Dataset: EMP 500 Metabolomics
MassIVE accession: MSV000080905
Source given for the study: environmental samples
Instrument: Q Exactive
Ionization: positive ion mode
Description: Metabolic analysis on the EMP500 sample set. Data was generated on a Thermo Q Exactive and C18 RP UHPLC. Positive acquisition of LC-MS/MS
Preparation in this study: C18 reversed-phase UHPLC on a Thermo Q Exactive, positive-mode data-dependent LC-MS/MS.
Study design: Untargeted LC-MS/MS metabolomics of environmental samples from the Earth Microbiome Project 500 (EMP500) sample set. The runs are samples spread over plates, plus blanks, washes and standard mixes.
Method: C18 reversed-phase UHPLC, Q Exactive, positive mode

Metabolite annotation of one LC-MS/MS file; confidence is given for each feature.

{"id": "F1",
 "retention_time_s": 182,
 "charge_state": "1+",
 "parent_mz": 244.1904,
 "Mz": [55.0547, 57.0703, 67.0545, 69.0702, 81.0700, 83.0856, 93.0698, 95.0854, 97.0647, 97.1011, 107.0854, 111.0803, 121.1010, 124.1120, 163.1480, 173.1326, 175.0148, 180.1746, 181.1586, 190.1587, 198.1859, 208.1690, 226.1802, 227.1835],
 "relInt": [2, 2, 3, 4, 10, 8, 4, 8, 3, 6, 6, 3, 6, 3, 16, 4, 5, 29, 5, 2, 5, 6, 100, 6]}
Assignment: Likely formula C13H25NO3 ([M+H]+, ion C13H26NO3+). Likely class: Fatty Acyls. Confidence 0.98.
Peak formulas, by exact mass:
  69.0702 C5H9+ (loss of C8H17NO3)
  81.0700 C6H9+ (loss of C7H17NO3)
  83.0856 C6H11+ (loss of C7H15NO3)
  95.0854 C7H11+ (loss of C6H15NO3)
  97.1011 C7H13+ (loss of C6H13NO3)
  107.0854 C8H11+ (loss of C5H15NO3)
  121.1010 C9H13+ (loss of C4H13NO3)
  163.1480 C12H19+ (loss of CH7NO3)
  180.1746 C12H22N+ (loss of CH2O2 + H2O)
  181.1586 C12H21O+ (loss of CH5NO2)
  198.1859 C12H24NO+ (loss of CH2O2)
  208.1690 C13H22NO+ (loss of 2 H2O)
  226.1802 C13H24NO2+ (loss of H2O)
Possible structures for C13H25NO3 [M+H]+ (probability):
  13-amino-13-oxotridecanoic acid, NC(=O)CCCCCCCCCCCC(=O)O (in silico), p=21%
  something else, p=79%

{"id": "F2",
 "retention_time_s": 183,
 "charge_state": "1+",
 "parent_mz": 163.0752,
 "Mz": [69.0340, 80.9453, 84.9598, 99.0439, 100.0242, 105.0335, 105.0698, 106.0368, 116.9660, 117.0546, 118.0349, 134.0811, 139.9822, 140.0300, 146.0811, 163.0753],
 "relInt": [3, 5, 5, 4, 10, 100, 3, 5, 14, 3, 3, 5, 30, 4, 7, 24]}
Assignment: The ion is C10H11O2+. May be an in-source fragment. Confidence 1.00.
Peak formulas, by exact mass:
  105.0335 C7H5O+ (loss of C3H6O)
  163.0753 precursor

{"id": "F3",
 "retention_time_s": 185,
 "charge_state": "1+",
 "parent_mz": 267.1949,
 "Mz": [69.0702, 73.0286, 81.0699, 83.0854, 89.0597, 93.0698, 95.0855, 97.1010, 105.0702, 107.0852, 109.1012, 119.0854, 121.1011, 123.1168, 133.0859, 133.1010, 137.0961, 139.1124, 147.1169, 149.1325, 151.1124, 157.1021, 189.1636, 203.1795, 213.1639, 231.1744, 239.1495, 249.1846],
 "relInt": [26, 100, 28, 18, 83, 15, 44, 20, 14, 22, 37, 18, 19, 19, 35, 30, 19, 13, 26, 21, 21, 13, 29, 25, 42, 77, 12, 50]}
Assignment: Likely formula C16H26O3 ([M+H]+, ion C16H27O3+). Confidence 0.91.
Peak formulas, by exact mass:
  69.0702 C5H9+ (loss of C11H18O3)
  73.0286 C3H5O2+ (loss of C13H22O)
  81.0699 C6H9+ (loss of C10H18O3)
  83.0854 C6H11+ (loss of C10H16O3)
  93.0698 C7H9+ (loss of C9H18O3)
  95.0855 C7H11+ (loss of C9H16O3)
  97.1010 C7H13+ (loss of C9H14O3)
  105.0702 C8H9+ (loss of C8H18O3)
  107.0852 C8H11+ (loss of C8H16O3)
  109.1012 C8H13+ (loss of C8H14O3)
  119.0854 C9H11+ (loss of C7H16O3)
  121.1011 C9H13+ (loss of C7H14O3)
  123.1168 C9H15+ (loss of C7H12O3)
  133.1010 C10H13+ (loss of C6H14O3)
  137.0961 C9H13O+ (loss of C7H14O2)
  139.1124 C9H15O+ (loss of C7H12O2)
  147.1169 C11H15+ (loss of C5H12O3)
  149.1325 C11H17+ (loss of C5H10O3)
  151.1124 C10H15O+ (loss of C6H12O2)
  189.1636 C14H21+ (loss of C2H6O3)
  203.1795 C15H23+ (loss of CH2O2 + H2O)
  213.1639 C16H21+ (loss of 3 H2O)
  231.1744 C16H23O+ (loss of 2 H2O)
  249.1846 C16H25O2+ (loss of H2O)
Possible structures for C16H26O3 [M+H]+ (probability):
  16-methyl-1-oxacyclohexadec-3-ene-2,5-dione, CC1CCCCCCCCCCC(=O)C=CC(=O)O1, p=41%
  1-oxacycloheptadec-14-ene-2,17-dione, O=C1CC=CCCCCCCCCCCCC(=O)O1, p=18%
  Aspermytin A, CC1CCC2C(C=CC(C)(O)C2(C)C(=O)CCO)C1, p=5%
  something else, p=36%

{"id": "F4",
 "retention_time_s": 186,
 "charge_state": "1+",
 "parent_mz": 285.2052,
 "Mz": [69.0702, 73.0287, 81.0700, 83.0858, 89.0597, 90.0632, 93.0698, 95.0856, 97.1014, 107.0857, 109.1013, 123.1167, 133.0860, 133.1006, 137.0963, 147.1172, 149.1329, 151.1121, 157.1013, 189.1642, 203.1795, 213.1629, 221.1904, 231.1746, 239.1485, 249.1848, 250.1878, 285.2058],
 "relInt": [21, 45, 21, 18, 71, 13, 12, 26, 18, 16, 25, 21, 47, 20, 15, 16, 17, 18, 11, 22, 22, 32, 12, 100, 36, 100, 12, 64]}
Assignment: Likely formula C16H28O4 ([M+H]+, ion C16H29O4+). Confidence 0.84.
Peak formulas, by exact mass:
  69.0702 C5H9+
  73.0287 C3H5O2+
  81.0700 C6H9+
  83.0858 C6H11+
  93.0698 C7H9+ (loss of C9H20O4)
  95.0856 C7H11+ (loss of C9H18O4)
  97.1014 C7H13+ (loss of C9H16O4)
  107.0857 C8H11+ (loss of C8H18O4)
  109.1013 C8H13+ (loss of C8H16O4)
  123.1167 C9H15+ (loss of C7H14O4)
  133.1006 C10H13+ (loss of C6H16O4)
  137.0963 C9H13O+ (loss of C7H16O3)
  147.1172 C11H15+ (loss of C5H14O4)
  149.1329 C11H17+ (loss of C5H12O4)
  151.1121 C10H15O+ (loss of C6H14O3)
  189.1642 C14H21+ (loss of C2H8O4)
  203.1795 C15H23+ (loss of CH6O4)
  213.1629 C16H21+ (loss of H8O4)
  221.1904 C15H25O+ (loss of CH2O2 + H2O)
  231.1746 C16H23O+ (loss of 3 H2O)
  249.1848 C16H25O2+ (loss of 2 H2O)
  285.2058 precursor

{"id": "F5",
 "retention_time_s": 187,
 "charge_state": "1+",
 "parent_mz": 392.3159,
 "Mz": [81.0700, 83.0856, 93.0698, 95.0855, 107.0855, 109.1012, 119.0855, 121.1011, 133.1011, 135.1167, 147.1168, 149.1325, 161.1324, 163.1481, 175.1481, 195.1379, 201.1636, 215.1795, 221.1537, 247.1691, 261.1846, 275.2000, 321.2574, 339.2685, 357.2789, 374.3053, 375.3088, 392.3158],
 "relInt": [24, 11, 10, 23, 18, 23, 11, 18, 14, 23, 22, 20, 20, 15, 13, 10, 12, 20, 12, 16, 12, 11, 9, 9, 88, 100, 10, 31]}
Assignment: The ion is C24H42NO3+. Likely class: Steroids and steroid derivatives. Confidence 1.00.
Peak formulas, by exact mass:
  81.0700 C6H9+
  83.0856 C6H11+
  93.0698 C7H9+
  95.0855 C7H11+
  107.0855 C8H11+
  109.1012 C8H13+
  119.0855 C9H11+
  121.1011 C9H13+
  133.1011 C10H13+
  135.1167 C10H15+
  147.1168 C11H15+
  149.1325 C11H17+
  161.1324 C12H17+
  163.1481 C12H19+
  175.1481 C13H19+
  195.1379 C12H19O2+ (loss of C12H23NO)
  201.1636 C15H21+ (loss of C9H21NO3)
  215.1795 C16H23+ (loss of C8H19NO3)
  221.1537 C14H21O2+ (loss of C10H21NO)
  247.1691 C16H23O2+ (loss of C8H19NO)
  261.1846 C17H25O2+ (loss of C7H17NO)
  275.2000 C18H27O2+ (loss of C6H15NO)
  321.2574 C24H33+ (loss of H9NO3)
  339.2685 C24H35O+ (loss of 2 H2O + NH3)
  357.2789 C24H37O2+ (loss of H2O + NH3)
  374.3053 C24H40NO2+ (loss of H2O)
  392.3158 precursor
